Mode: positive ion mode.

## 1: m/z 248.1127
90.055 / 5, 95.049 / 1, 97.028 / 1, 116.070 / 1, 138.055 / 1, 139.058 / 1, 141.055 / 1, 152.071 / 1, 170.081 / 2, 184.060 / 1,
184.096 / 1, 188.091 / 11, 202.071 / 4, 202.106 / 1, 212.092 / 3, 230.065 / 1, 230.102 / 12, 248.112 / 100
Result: Ion C10H18NO6+, likely [M+H]+ of C10H17NO6; structure open. Estimated probability 0.83. RT 0.9 min.
Fragment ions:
90.055 C3H8NO2+
95.049 C6H7O+
97.028 C5H5O2+
116.070 C5H10NO2+
138.055 C7H8NO2+
141.055 C7H9O3+
152.071 C8H10NO2+
170.081 C8H12NO3+
184.060 C8H10NO4+
184.096 C9H14NO3+
188.091 C8H14NO4+
202.071 C8H12NO5+
202.106 C9H16NO4+
212.092 C10H14NO4+
230.102 C10H16NO5+
248.112 C10H18NO6+ (precursor)

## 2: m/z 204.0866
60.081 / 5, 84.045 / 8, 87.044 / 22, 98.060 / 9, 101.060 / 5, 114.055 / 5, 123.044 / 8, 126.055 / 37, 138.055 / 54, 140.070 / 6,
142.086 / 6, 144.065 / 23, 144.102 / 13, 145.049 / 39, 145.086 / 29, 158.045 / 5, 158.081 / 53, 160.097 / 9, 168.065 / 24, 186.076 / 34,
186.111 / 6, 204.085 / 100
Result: The ion is C8H14NO5+. Estimated probability 1.00. RT 1.0 min.
Fragment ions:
60.081 C3H10N+
84.045 C4H6NO+
87.044 C4H7O2+
98.060 C5H8NO+
101.060 C5H9O2+
114.055 C5H8NO2+
123.044 C7H7O2+
126.055 C6H8NO2+
138.055 C7H8NO2+
140.070 C7H10NO2+
142.086 C7H12NO2+
144.065 C6H10NO3+
145.049 C6H9O4+
145.086 C7H13O3+
158.045 C6H8NO4+
158.081 C7H12NO3+
160.097 C7H14NO3+
168.065 C8H10NO3+
186.076 C8H12NO4+
204.085 C8H14NO5+ (precursor)

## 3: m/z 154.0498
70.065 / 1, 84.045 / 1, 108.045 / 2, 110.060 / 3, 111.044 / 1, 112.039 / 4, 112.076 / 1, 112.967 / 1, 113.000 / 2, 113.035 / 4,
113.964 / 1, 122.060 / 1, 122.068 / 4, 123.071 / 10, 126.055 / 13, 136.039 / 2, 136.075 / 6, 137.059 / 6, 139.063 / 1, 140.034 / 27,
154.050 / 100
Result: Ion C7H8NO3+, likely [M+H]+ of C7H7NO3; structure open. Estimated probability 0.98. RT 1.0 min.
Fragment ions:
108.045 C6H6NO+
110.060 C6H8NO+
111.044 C6H7O2+
112.039 C5H6NO2+
126.055 C6H8NO2+
136.039 C7H6NO2+
140.034 C6H6NO3+
154.050 C7H8NO3+ (precursor)

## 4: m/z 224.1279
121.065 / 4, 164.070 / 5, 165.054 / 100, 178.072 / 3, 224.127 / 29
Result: The ion is C12H18NO3+. Estimated probability 1.00. RT 1.0 min.
Fragment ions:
121.065 C8H9O+
164.070 C9H10NO2+
165.054 C9H9O3+
224.127 C12H18NO3+ (precursor)

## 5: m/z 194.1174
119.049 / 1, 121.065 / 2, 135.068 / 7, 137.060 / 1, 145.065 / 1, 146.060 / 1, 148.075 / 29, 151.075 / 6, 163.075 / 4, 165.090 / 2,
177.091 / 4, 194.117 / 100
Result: The ion is C11H16NO2+. Class: Tetrahydroisoquinolines. Estimated probability 0.98. RT 1.0 min.
Fragment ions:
119.049 C8H7O+
121.065 C8H9O+
135.068 C8H9NO+•
145.065 C10H9O+
148.075 C9H10NO+
151.075 C9H11O2+
163.075 C10H11O2+
165.090 C10H13O2+
177.091 C11H13O2+
194.117 C11H16NO2+ (precursor)

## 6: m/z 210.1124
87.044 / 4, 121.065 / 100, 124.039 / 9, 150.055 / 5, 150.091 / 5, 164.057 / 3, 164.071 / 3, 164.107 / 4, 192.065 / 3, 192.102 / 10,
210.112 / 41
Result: The ion is C11H16NO3+. Estimated probability 1.00. RT 1.0 min.
Fragment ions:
121.065 C8H9O+
124.039 C6H6NO2+
150.055 C8H8NO2+
150.091 C9H12NO+
164.107 C10H14NO+
192.102 C11H14NO2+
210.112 C11H16NO3+ (precursor)

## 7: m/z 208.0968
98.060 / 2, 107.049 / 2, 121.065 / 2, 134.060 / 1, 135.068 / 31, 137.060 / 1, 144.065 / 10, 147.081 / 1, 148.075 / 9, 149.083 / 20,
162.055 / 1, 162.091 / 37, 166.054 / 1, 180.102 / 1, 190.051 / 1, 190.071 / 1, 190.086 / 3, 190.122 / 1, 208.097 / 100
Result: The ion is C11H14NO3+. Estimated probability 0.98. RT 1.1 min.
Fragment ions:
98.060 C5H8NO+
107.049 C7H7O+
121.065 C8H9O+
135.068 C8H9NO+•
144.065 C6H10NO3+
148.075 C9H10NO+
149.083 C9H11NO+•
162.091 C10H12NO+
190.086 C11H12NO2+
208.097 C11H14NO3+ (precursor)

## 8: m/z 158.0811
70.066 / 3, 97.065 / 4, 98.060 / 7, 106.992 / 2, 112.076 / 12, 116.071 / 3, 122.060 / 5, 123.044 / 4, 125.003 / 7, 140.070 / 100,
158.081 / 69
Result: Ion C7H12NO3+, likely [M+H]+ of C7H11NO3; structure open. Estimated probability 0.86. RT 1.1 min.
Fragment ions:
98.060 C5H8NO+
112.076 C6H10NO+
122.060 C7H8NO+
140.070 C7H10NO2+
158.081 C7H12NO3+ (precursor)

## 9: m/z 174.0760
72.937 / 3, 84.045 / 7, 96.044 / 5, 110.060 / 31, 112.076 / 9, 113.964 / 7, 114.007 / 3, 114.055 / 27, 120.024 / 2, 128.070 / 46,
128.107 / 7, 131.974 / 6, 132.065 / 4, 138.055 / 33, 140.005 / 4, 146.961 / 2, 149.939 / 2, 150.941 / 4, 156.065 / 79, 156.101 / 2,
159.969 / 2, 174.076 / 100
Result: The ion is C7H12NO4+. Class: Carboxylic acids and derivatives. Estimated probability 1.00. RT 1.2 min.
Fragment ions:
84.045 C4H6NO+
96.044 C5H6NO+
110.060 C6H8NO+
112.076 C6H10NO+
114.055 C5H8NO2+
128.070 C6H10NO2+
132.065 C5H10NO3+
138.055 C7H8NO2+
156.065 C7H10NO3+
174.076 C7H12NO4+ (precursor)

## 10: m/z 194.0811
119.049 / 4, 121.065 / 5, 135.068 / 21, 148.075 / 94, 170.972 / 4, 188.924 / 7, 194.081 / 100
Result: The ion is C10H12NO3+. Estimated probability 0.99. RT 1.3 min.
Fragment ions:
119.049 C8H7O+
121.065 C8H9O+
135.068 C8H9NO+•
148.075 C9H10NO+
194.081 C10H12NO3+ (precursor)

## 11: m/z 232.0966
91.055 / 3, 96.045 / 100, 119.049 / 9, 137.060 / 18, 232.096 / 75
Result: Ion C13H14NO3+, likely [M+H]+ of C13H13NO3; structure open. Estimated probability 0.91. RT 1.3 min.
Fragment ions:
96.045 C5H6NO+
119.049 C8H7O+
137.060 C8H9O2+
232.096 C13H14NO3+ (precursor)

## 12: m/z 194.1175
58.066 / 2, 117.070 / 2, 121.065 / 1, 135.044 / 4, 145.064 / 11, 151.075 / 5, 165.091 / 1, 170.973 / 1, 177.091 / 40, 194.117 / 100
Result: [M+H]+, C11H15NO2, COc1cc2c(cc1O)CCNC2C, Salsoline [level 2]. RT 1.4 min.
Fragment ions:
117.070 C9H9+
145.064 C10H9O+
151.075 C9H11O2+
165.091 C10H13O2+
177.091 C11H13O2+
194.117 C11H16NO2+ (precursor)

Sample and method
Organism or sample type: Solanum
Acquired on: Q Exactive Plus
Preparation in this study: Herbarium plant material extracted; LC-MS/MS on Q Exactive Plus in positive mode.
Study design: Herbarium leaf specimens from 15 Solanum species were profiled by untargeted LC-MS/MS. The design is a survey of species chemistry, with no treatment groups.
Sample: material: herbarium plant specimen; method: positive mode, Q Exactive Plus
Study: RFA Herbarium Solanum samples 2018
Accession: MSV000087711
